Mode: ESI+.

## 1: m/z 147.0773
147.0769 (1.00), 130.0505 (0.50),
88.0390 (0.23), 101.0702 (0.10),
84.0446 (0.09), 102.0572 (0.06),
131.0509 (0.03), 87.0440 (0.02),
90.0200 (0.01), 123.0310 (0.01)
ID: Composition C5H11N2O3+; not identified further. Retention time: 16 s.
Ranked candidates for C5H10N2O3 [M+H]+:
- Glutamine, NC(=O)CCC(N)C(=O)O: 0.40
- 2-acetamido-3-aminopropanoic acid, CC(=O)NC(CN)C(=O)O: 0.05
- 4-amino-2-(methylamino)-4-oxobutanoic acid, CNC(CC(N)=O)C(=O)O: 0.05
- CC(=O)NCC(N)C(=O)O: 0.04
- other: 0.46
Fragment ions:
- 84.0446 C4H6NO+
- 87.0440 C4H7O2+
- 88.0390 C3H6NO2+
- 101.0702 C4H9N2O+
- 130.0505 C5H8NO3+
- 147.0769 precursor

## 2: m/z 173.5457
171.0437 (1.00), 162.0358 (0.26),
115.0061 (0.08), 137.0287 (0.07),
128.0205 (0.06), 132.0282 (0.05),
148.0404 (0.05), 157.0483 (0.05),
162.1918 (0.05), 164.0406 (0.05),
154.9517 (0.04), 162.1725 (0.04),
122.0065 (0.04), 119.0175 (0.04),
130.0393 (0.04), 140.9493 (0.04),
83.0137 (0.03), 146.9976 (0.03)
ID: Unknown. Retention time: 31 s.

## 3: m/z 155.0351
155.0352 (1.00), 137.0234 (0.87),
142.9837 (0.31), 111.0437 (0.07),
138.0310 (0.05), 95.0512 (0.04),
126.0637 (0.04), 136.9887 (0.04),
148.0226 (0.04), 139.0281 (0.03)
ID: Likely formula C7H6O4 ([M+H]+, ion C7H7O4+). Likely class: Benzene and substituted derivatives. Retention time: 62 s.
Ranked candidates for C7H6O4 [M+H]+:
- 2,6-Dihydroxybenzoic acid, O=C(O)c1c(O)cccc1O: 0.22
- 2,5-dihydroxybenzoic acid, O=C(O)c1cc(O)ccc1O: 0.08
- 2,3-Dihydroxybenzoic acid, O=C(O)c1cccc(O)c1O: 0.07
- 2,4-Dihydroxybenzoic acid, O=C(O)c1ccc(O)cc1O: 0.06
- other: 0.57
Fragment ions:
- 111.0437 C6H7O2+
- 137.0234 C7H5O3+
- 155.0352 precursor

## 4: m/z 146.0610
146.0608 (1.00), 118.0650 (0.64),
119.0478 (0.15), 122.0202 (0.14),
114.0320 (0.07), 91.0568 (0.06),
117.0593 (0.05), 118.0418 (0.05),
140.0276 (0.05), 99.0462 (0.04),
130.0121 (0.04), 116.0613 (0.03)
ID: Composition C9H8NO+; not identified further. Possibly formed in the source. Retention time: 81 s.
Fragment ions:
- 118.0650 C8H8N+
- 146.0608 precursor

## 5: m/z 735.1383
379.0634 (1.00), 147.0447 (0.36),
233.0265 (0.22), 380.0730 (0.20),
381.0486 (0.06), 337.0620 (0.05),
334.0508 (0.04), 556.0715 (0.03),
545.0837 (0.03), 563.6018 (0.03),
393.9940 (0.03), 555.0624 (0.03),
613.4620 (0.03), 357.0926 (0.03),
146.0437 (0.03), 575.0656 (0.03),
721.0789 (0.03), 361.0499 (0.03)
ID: Composition C30H32NaO20+; not identified further. Retention time: 87 s.
Fragment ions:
- 147.0447 C9H7O2+
- 381.0486 C16H13O11+

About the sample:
Sample origin: Citrus sinensis
Acquired on: maXis 4G
Preparation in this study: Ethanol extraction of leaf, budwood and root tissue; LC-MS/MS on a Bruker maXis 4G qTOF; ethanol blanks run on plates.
Run details: extract: ethanol; disease rating: 1.5; setting: orchard grove; material: Roots; health: Survivor; strain: Parson Brown scion; genotype: rootstock Sour Orange
Project: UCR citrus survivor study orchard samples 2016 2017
